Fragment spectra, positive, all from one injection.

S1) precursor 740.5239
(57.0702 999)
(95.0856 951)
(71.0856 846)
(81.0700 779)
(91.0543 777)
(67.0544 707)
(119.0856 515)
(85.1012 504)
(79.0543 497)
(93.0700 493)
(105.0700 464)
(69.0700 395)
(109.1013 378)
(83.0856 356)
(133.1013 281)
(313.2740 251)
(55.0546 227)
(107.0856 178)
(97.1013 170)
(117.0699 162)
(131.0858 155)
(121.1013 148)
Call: The ion is C41H75NO8P+. Class: Glycerophospholipids. Observed at 130 s.
Annotated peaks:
- 313.2740 C19H37O3+
- 133.1013 C10H13+
- 131.0858 C10H11+
- 121.1013 C9H13+
- 119.0856 C9H11+
- 117.0699 C9H9+
- 109.1013 C8H13+
- 107.0856 C8H11+
- 105.0700 C8H9+
- 97.1013 C7H13+
- 95.0856 C7H11+
- 93.0700 C7H9+
- 91.0543 C7H7+
- 85.1012 C6H13+
- 83.0856 C6H11+
- 81.0700 C6H9+
- 79.0543 C6H7+
- 71.0856 C5H11+
- 69.0700 C5H9+
- 67.0544 C5H7+
- 57.0702 C4H9+
- 55.0546 C4H7+

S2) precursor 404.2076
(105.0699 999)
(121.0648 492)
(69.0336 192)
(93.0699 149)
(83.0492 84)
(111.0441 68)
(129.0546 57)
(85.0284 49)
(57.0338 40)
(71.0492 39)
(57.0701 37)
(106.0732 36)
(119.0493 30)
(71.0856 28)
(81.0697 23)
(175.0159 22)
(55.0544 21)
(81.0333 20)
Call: C22H30NO6+; most likely C22H26O6 as [M+NH4]+. No structure assigned. Observed at 153 s.
Structure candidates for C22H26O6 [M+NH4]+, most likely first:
- 47% Cc1ccc(C2OC3COC(c4ccc(C)cc4)OC3C(C(O)CO)O2)cc1
- 9% Cc1ccc(C2OCC(C(O)C(O)C3COC(c4ccc(C)cc4)O3)O2)cc1
- 4% Cc1ccccc1C1OC2COC(c3ccccc3C)OC2C(C(O)CO)O1
- 3% Cc1ccc(C2OCC(C3OC(c4ccc(C)cc4)OC3C(O)CO)O2)cc1
- 37% none of these
Annotated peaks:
- 129.0546 C6H9O3+
- 121.0648 C8H9O+
- 111.0441 C6H7O2+
- 105.0699 C8H9+
- 93.0699 C7H9+
- 85.0284 C4H5O2+
- 83.0492 C5H7O+
- 69.0336 C4H5O+

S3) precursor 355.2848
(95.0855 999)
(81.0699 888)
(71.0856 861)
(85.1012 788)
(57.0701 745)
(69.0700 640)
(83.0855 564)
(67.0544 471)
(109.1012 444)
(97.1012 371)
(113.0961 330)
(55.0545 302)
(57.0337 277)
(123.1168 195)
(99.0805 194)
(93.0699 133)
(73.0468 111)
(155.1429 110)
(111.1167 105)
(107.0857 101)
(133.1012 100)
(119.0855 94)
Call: The ion is C21H39O4+. Observed at 122 s.
Annotated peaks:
- 155.1429 C10H19O+
- 133.1012 C10H13+
- 123.1168 C9H15+
- 119.0855 C9H11+
- 113.0961 C7H13O+
- 111.1167 C8H15+
- 109.1012 C8H13+
- 107.0857 C8H11+
- 99.0805 C6H11O+
- 97.1012 C7H13+
- 95.0855 C7H11+
- 93.0699 C7H9+
- 85.1012 C6H13+
- 83.0855 C6H11+
- 81.0699 C6H9+
- 71.0856 C5H11+
- 69.0700 C5H9+
- 67.0544 C5H7+
- 57.0701 C4H9+
- 57.0337 C3H5O+
- 55.0545 C4H7+

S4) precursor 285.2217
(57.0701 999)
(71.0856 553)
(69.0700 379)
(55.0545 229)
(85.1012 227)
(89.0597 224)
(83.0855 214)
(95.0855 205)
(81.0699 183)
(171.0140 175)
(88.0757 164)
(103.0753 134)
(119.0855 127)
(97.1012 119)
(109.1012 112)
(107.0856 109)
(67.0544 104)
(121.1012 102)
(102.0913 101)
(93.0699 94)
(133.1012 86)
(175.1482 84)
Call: The ion is C20H29O+. Observed at 122 s.
Annotated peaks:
- 175.1482 C13H19+
- 133.1012 C10H13+
- 121.1012 C9H13+
- 119.0855 C9H11+
- 109.1012 C8H13+
- 107.0856 C8H11+
- 97.1012 C7H13+
- 95.0855 C7H11+
- 93.0699 C7H9+
- 85.1012 C6H13+
- 83.0855 C6H11+
- 81.0699 C6H9+
- 71.0856 C5H11+
- 69.0700 C5H9+
- 67.0544 C5H7+
- 57.0701 C4H9+
- 55.0545 C4H7+

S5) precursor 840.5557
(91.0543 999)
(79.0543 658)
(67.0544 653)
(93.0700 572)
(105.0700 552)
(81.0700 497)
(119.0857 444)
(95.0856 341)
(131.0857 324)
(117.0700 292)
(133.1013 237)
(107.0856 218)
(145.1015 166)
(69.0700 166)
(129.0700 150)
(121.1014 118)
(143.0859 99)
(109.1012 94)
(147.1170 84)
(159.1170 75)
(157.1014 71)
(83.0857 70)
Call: The ion is C49H79NO8P+. Class: Glycerophospholipids. Observed at 129 s.
Annotated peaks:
- 159.1170 C12H15+
- 157.1014 C12H13+
- 147.1170 C11H15+
- 145.1015 C11H13+
- 143.0859 C11H11+
- 133.1013 C10H13+
- 131.0857 C10H11+
- 129.0700 C10H9+
- 121.1014 C9H13+
- 119.0857 C9H11+
- 117.0700 C9H9+
- 109.1012 C8H13+
- 107.0856 C8H11+
- 105.0700 C8H9+
- 95.0856 C7H11+
- 93.0700 C7H9+
- 91.0543 C7H7+
- 83.0857 C6H11+
- 81.0700 C6H9+
- 79.0543 C6H7+
- 69.0700 C5H9+
- 67.0544 C5H7+

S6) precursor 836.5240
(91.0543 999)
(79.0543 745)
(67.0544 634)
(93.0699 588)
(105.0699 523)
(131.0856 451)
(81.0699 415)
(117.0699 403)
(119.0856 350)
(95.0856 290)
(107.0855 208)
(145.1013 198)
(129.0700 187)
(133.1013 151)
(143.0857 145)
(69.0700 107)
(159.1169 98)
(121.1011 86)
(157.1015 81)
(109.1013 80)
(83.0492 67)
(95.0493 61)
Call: The ion is C49H75NO8P+. Class: Glycerophospholipids. Observed at 128 s.
Annotated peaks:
- 159.1169 C12H15+
- 157.1015 C12H13+
- 145.1013 C11H13+
- 143.0857 C11H11+
- 133.1013 C10H13+
- 131.0856 C10H11+
- 129.0700 C10H9+
- 121.1011 C9H13+
- 119.0856 C9H11+
- 117.0699 C9H9+
- 109.1013 C8H13+
- 107.0855 C8H11+
- 105.0699 C8H9+
- 95.0856 C7H11+
- 95.0493 C6H7O+
- 93.0699 C7H9+
- 91.0543 C7H7+
- 83.0492 C5H7O+
- 81.0699 C6H9+
- 79.0543 C6H7+
- 69.0700 C5H9+
- 67.0544 C5H7+

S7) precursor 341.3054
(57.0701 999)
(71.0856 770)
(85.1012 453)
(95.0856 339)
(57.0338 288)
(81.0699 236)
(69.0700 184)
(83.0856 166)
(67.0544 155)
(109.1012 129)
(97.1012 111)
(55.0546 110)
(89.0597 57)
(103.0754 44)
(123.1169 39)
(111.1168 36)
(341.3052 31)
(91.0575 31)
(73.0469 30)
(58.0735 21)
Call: Lipid MG 18:0 (C21H42O4, [M+H-H2O]+); chains and positions are not fixed. Observed at 117 s.
Annotated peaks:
- 341.3052 C21H41O3+ precursor
- 109.1012 C8H13+
- 103.0754 C5H11O2+
- 97.1012 C7H13+
- 95.0856 C7H11+
- 85.1012 C6H13+
- 83.0856 C6H11+
- 81.0699 C6H9+
- 71.0856 C5H11+
- 69.0700 C5H9+
- 67.0544 C5H7+
- 57.0701 C4H9+
- 57.0338 C3H5O+
- 55.0546 C4H7+

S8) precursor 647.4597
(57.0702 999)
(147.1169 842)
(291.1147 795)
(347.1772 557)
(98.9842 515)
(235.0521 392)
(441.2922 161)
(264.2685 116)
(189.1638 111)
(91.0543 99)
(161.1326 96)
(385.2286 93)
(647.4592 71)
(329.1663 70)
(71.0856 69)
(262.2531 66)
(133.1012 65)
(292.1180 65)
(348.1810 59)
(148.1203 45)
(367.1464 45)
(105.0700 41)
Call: C42H64O3P+; most likely C42H63O3P as [M+H]+. No structure assigned. Observed at 125 s.
Structure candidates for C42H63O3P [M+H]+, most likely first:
- 30% Irgafos 168, CC(C)(C)c1ccc(OP(Oc2ccc(C(C)(C)C)cc2C(C)(C)C)Oc2ccc(C(C)(C)C)cc2C(C)(C)C)c(C(C)(C)C)c1
- 7% tris(3,5-ditert-butylphenyl) phosphite, CC(C)(C)c1cc(OP(Oc2cc(C(C)(C)C)cc(C(C)(C)C)c2)Oc2cc(C(C)(C)C)cc(C(C)(C)C)c2)cc(C(C)(C)C)c1
- 63% none of these
Annotated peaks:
- 647.4592 C42H64O3P+ precursor
- 367.1464 C22H24O3P+
- 347.1772 C20H28O3P+
- 291.1147 C16H20O3P+
- 235.0521 C12H12O3P+
- 189.1638 C14H21+
- 161.1326 C12H17+
- 147.1169 C11H15+
- 133.1012 C10H13+
- 105.0700 C8H9+
- 91.0543 C7H7+
- 71.0856 C5H11+
- 57.0702 C4H9+

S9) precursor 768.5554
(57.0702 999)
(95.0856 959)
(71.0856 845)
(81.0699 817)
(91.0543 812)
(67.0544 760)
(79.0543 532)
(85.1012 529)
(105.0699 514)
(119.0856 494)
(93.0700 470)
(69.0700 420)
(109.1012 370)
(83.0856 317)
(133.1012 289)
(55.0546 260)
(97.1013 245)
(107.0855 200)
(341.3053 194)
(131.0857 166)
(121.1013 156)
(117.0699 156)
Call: The ion is C43H79NO8P+. Class: Glycerophospholipids. Observed at 128 s.
Annotated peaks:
- 341.3053 C21H41O3+
- 133.1012 C10H13+
- 131.0857 C10H11+
- 121.1013 C9H13+
- 119.0856 C9H11+
- 117.0699 C9H9+
- 109.1012 C8H13+
- 107.0855 C8H11+
- 105.0699 C8H9+
- 97.1013 C7H13+
- 95.0856 C7H11+
- 93.0700 C7H9+
- 91.0543 C7H7+
- 85.1012 C6H13+
- 83.0856 C6H11+
- 81.0699 C6H9+
- 79.0543 C6H7+
- 71.0856 C5H11+
- 69.0700 C5H9+
- 67.0544 C5H7+
- 57.0702 C4H9+
- 55.0546 C4H7+

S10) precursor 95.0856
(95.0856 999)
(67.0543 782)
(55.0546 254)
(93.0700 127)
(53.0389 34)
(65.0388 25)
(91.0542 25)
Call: The ion is C7H11+. Observed at 121 s.
Annotated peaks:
- 95.0856 C7H11+ precursor
- 67.0543 C5H7+
- 55.0546 C4H7+
- 53.0389 C4H5+

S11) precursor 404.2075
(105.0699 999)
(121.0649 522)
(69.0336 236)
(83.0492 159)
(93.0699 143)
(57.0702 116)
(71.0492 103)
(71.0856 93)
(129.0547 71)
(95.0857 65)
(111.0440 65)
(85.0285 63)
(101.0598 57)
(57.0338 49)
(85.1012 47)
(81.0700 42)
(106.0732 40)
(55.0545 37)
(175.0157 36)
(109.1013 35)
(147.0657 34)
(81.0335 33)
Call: C22H30NO6+; most likely C22H26O6 as [M+NH4]+. No structure assigned. Observed at 123 s.
Structure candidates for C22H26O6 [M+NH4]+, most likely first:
- 47% Cc1ccc(C2OC3COC(c4ccc(C)cc4)OC3C(C(O)CO)O2)cc1
- 9% Cc1ccc(C2OCC(C(O)C(O)C3COC(c4ccc(C)cc4)O3)O2)cc1
- 4% Cc1ccccc1C1OC2COC(c3ccccc3C)OC2C(C(O)CO)O1
- 3% Cc1ccc(C2OCC(C3OC(c4ccc(C)cc4)OC3C(O)CO)O2)cc1
- 37% none of these
Annotated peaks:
- 129.0547 C6H9O3+
- 121.0649 C8H9O+
- 111.0440 C6H7O2+
- 105.0699 C8H9+
- 101.0598 C5H9O2+
- 95.0857 C7H11+
- 93.0699 C7H9+
- 85.1012 C6H13+
- 85.0285 C4H5O2+
- 83.0492 C5H7O+
- 81.0700 C6H9+
- 71.0856 C5H11+
- 71.0492 C4H7O+
- 69.0336 C4H5O+
- 57.0702 C4H9+
- 57.0338 C3H5O+

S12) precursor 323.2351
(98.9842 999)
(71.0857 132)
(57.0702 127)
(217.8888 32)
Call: C16H36O4P+; most likely C16H35O4P as [M+H]+. No structure assigned. Class: Organic phosphoric acids and derivatives. Observed at 144 s.
Structure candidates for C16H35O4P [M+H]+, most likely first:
- 30% Bis(2-ethylhexyl) phosphate, CCCCC(CC)COP(=O)(O)OCC(CC)CCCC
- 4% dioctyl hydrogen phosphate, CCCCCCCCOP(=O)(O)OCCCCCCCC
- 3% bis(6-methylheptyl) hydrogen phosphate, CC(C)CCCCCOP(=O)(O)OCCCCCC(C)C
- 63% none of these
Annotated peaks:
- 98.9842 H4O4P+
- 71.0857 C5H11+
- 57.0702 C4H9+

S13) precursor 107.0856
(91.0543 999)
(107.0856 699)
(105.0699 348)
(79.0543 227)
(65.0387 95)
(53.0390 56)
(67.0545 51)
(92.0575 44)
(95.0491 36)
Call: The ion is C8H11+. Observed at 123 s.
Annotated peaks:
- 107.0856 C8H11+ precursor
- 91.0543 C7H7+
- 79.0543 C6H7+
- 67.0545 C5H7+
- 65.0387 C5H5+
- 53.0390 C4H5+

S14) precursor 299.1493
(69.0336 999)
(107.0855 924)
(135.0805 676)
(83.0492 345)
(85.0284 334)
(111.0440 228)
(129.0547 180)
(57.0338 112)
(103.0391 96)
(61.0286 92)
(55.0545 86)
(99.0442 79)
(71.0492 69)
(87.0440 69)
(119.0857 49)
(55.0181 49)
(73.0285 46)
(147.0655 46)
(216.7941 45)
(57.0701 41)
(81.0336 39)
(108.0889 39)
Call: C15H23O6+; most likely C15H22O6 as [M+H]+. No structure assigned. Observed at 119 s.
Structure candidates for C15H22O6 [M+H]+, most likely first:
- 14% Cc1ccc(C2OCC(O)C(C(O)C(O)CO)O2)cc1C
- 11% Cc1ccc(C2OC(CO)C(O)C(C(O)CO)O2)cc1C
- 5% Cc1ccc(C2OCC(O)C(C(O)C(O)CO)O2)c(C)c1
- 70% none of these
Annotated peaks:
- 147.0655 C6H11O4+
- 135.0805 C9H11O+
- 129.0547 C6H9O3+
- 119.0857 C9H11+
- 111.0440 C6H7O2+
- 107.0855 C8H11+
- 103.0391 C4H7O3+
- 99.0442 C5H7O2+
- 87.0440 C4H7O2+
- 85.0284 C4H5O2+
- 83.0492 C5H7O+
- 73.0285 C3H5O2+
- 71.0492 C4H7O+
- 69.0336 C4H5O+
- 61.0286 C2H5O2+
- 57.0701 C4H9+
- 57.0338 C3H5O+
- 55.0545 C4H7+
- 55.0181 C3H3O+

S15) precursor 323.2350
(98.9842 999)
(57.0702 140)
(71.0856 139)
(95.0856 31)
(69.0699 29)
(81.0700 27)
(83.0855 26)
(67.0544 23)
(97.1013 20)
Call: C16H36O4P+; most likely C16H35O4P as [M+H]+. No structure assigned. Class: Organic phosphoric acids and derivatives. Observed at 123 s.
Structure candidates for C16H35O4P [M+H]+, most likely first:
- 30% Bis(2-ethylhexyl) phosphate, CCCCC(CC)COP(=O)(O)OCC(CC)CCCC
- 4% dioctyl hydrogen phosphate, CCCCCCCCOP(=O)(O)OCCCCCCCC
- 3% bis(6-methylheptyl) hydrogen phosphate, CC(C)CCCCCOP(=O)(O)OCCCCCC(C)C
- 63% none of these
Annotated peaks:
- 98.9842 H4O4P+
- 71.0856 C5H11+
- 57.0702 C4H9+

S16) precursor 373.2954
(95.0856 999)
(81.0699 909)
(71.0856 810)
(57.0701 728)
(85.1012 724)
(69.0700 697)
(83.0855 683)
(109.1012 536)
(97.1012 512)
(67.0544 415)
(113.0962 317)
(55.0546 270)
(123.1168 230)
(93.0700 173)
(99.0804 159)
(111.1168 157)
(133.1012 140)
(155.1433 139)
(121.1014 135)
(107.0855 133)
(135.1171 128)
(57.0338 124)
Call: C21H41O5+; most likely C21H40O5 as [M+H]+. No structure assigned. Observed at 122 s.
Annotated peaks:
- 155.1433 C10H19O+
- 135.1171 C10H15+
- 133.1012 C10H13+
- 123.1168 C9H15+
- 121.1014 C9H13+
- 113.0962 C7H13O+
- 111.1168 C8H15+
- 109.1012 C8H13+
- 107.0855 C8H11+
- 99.0804 C6H11O+
- 97.1012 C7H13+
- 95.0856 C7H11+
- 93.0700 C7H9+
- 85.1012 C6H13+
- 83.0855 C6H11+
- 81.0699 C6H9+
- 71.0856 C5H11+
- 69.0700 C5H9+
- 67.0544 C5H7+
- 57.0701 C4H9+
- 57.0338 C3H5O+
- 55.0546 C4H7+

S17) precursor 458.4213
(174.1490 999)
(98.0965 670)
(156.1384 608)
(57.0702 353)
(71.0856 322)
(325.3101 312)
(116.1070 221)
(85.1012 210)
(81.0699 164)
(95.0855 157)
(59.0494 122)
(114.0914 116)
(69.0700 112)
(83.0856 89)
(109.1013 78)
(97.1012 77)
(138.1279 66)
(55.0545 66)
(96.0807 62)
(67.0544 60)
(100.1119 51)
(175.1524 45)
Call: The ion is C27H56NO4+. Observed at 223 s.
Structure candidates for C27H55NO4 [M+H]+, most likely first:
- 12% CCCCCCCCCCCCCCCCCC(=O)OC(C)CN(CC(C)O)CC(C)O (in silico)
- 88% none of these
Annotated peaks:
- 325.3101 C21H41O2+
- 174.1490 C9H20NO2+
- 156.1384 C9H18NO+
- 138.1279 C9H16N+
- 116.1070 C6H14NO+
- 114.0914 C6H12NO+
- 109.1013 C8H13+
- 100.1119 C6H14N+
- 98.0965 C6H12N+
- 97.1012 C7H13+
- 96.0807 C6H10N+
- 95.0855 C7H11+
- 85.1012 C6H13+
- 83.0856 C6H11+
- 81.0699 C6H9+
- 71.0856 C5H11+
- 69.0700 C5H9+
- 67.0544 C5H7+
- 59.0494 C3H7O+
- 57.0702 C4H9+
- 55.0545 C4H7+

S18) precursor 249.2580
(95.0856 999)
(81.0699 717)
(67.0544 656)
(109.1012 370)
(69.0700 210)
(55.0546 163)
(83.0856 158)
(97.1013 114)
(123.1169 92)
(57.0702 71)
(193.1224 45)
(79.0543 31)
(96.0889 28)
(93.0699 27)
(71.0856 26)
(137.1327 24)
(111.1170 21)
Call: The ion is C18H33+. Observed at 120 s.
Annotated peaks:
- 123.1169 C9H15+
- 109.1012 C8H13+
- 97.1013 C7H13+
- 95.0856 C7H11+
- 83.0856 C6H11+
- 81.0699 C6H9+
- 69.0700 C5H9+
- 67.0544 C5H7+
- 57.0702 C4H9+
- 55.0546 C4H7+

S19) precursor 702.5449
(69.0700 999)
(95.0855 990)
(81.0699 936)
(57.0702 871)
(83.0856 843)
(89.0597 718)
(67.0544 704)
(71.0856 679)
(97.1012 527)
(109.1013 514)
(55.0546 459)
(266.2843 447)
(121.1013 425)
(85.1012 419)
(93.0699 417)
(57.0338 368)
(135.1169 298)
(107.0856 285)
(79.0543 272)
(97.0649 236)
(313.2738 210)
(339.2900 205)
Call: The ion is C39H77NO7P+. Class: Glycerophospholipids. Observed at 135 s.
Annotated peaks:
- 339.2900 C21H39O3+
- 313.2738 C19H37O3+
- 266.2843 C18H36N+
- 135.1169 C10H15+
- 121.1013 C9H13+
- 109.1013 C8H13+
- 107.0856 C8H11+
- 97.1012 C7H13+
- 97.0649 C6H9O+
- 95.0855 C7H11+
- 93.0699 C7H9+
- 85.1012 C6H13+
- 83.0856 C6H11+
- 81.0699 C6H9+
- 79.0543 C6H7+
- 71.0856 C5H11+
- 69.0700 C5H9+
- 67.0544 C5H7+
- 57.0702 C4H9+
- 57.0338 C3H5O+
- 55.0546 C4H7+

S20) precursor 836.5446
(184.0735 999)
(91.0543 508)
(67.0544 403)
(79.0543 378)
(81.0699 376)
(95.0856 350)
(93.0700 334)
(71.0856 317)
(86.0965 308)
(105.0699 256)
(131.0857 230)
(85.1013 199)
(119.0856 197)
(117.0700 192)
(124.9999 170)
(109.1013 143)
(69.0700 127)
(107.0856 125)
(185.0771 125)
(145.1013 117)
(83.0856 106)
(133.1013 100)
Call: C46H79NO10P+; most likely C46H78NO10P as [M+H]+. No structure assigned. Class: Glycerophospholipids. Observed at 162 s.
Annotated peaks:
- 184.0735 C5H15NO4P+
- 145.1013 C11H13+
- 133.1013 C10H13+
- 131.0857 C10H11+
- 124.9999 C2H6O4P+
- 119.0856 C9H11+
- 117.0700 C9H9+
- 109.1013 C8H13+
- 107.0856 C8H11+
- 105.0699 C8H9+
- 95.0856 C7H11+
- 93.0700 C7H9+
- 91.0543 C7H7+
- 86.0965 C5H12N+
- 85.1013 C6H13+
- 83.0856 C6H11+
- 81.0699 C6H9+
- 79.0543 C6H7+
- 71.0856 C5H11+
- 69.0700 C5H9+
- 67.0544 C5H7+

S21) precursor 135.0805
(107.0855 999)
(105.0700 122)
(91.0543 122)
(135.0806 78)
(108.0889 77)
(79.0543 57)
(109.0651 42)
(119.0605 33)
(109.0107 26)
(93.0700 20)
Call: The ion is C9H11O+. Class: Benzene and substituted derivatives. Observed at 120 s.
Annotated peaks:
- 135.0806 C9H11O+ precursor
- 109.0651 C7H9O+
- 107.0855 C8H11+
- 105.0700 C8H9+
- 91.0543 C7H7+
- 79.0543 C6H7+

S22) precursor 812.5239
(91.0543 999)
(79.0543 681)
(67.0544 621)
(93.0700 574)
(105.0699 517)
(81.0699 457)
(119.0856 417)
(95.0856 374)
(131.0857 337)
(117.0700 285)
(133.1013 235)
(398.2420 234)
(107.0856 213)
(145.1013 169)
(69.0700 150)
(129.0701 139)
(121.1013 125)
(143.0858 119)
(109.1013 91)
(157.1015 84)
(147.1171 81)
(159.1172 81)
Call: The ion is C47H75NO8P+. Class: Glycerophospholipids. Observed at 129 s.
Annotated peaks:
- 159.1172 C12H15+
- 157.1015 C12H13+
- 147.1171 C11H15+
- 145.1013 C11H13+
- 143.0858 C11H11+
- 133.1013 C10H13+
- 131.0857 C10H11+
- 129.0701 C10H9+
- 121.1013 C9H13+
- 119.0856 C9H11+
- 117.0700 C9H9+
- 109.1013 C8H13+
- 107.0856 C8H11+
- 105.0699 C8H9+
- 95.0856 C7H11+
- 93.0700 C7H9+
- 91.0543 C7H7+
- 81.0699 C6H9+
- 79.0543 C6H7+
- 69.0700 C5H9+
- 67.0544 C5H7+

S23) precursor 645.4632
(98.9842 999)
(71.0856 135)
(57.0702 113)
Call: The ion is C32H71O8P2+. Observed at 125 s.
Structure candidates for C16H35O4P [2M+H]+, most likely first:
- 30% Bis(2-ethylhexyl) phosphate, CCCCC(CC)COP(=O)(O)OCC(CC)CCCC
- 6% bis(6-methylheptyl) hydrogen phosphate, CC(C)CCCCCOP(=O)(O)OCCCCCC(C)C
- 5% dioctyl hydrogen phosphate, CCCCCCCCOP(=O)(O)OCCCCCCCC
- 59% none of these
Annotated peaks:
- 98.9842 H4O4P+
- 71.0856 C5H11+
- 57.0702 C4H9+

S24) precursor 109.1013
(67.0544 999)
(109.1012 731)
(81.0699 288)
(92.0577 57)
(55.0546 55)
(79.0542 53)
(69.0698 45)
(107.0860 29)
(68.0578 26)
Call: The ion is C8H13+. May be an in-source fragment. Observed at 122 s.
Annotated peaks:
- 109.1012 C8H13+ precursor
- 81.0699 C6H9+
- 79.0542 C6H7+
- 69.0698 C5H9+
- 67.0544 C5H7+
- 55.0546 C4H7+

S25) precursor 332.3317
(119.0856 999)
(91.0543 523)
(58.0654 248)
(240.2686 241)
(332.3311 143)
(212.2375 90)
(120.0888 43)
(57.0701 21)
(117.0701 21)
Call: Tentative composition C23H42N+. Observed at 215 s.
Annotated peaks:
- 332.3311 C23H42N+ precursor
- 240.2686 C16H34N+
- 212.2375 C14H30N+
- 119.0856 C9H11+
- 91.0543 C7H7+
- 58.0654 C3H8N+

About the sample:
Sample origin: Mus musculus
Preparation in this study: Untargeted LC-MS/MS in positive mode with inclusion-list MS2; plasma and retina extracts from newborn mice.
Method: positive mode LC-MS/MS
Material: retina
Title: MetaboLights MTBLS856 - GNPS Serine and 1-carbon metabolism are required for HIF-mediated protection against retinopathy of prematurity.
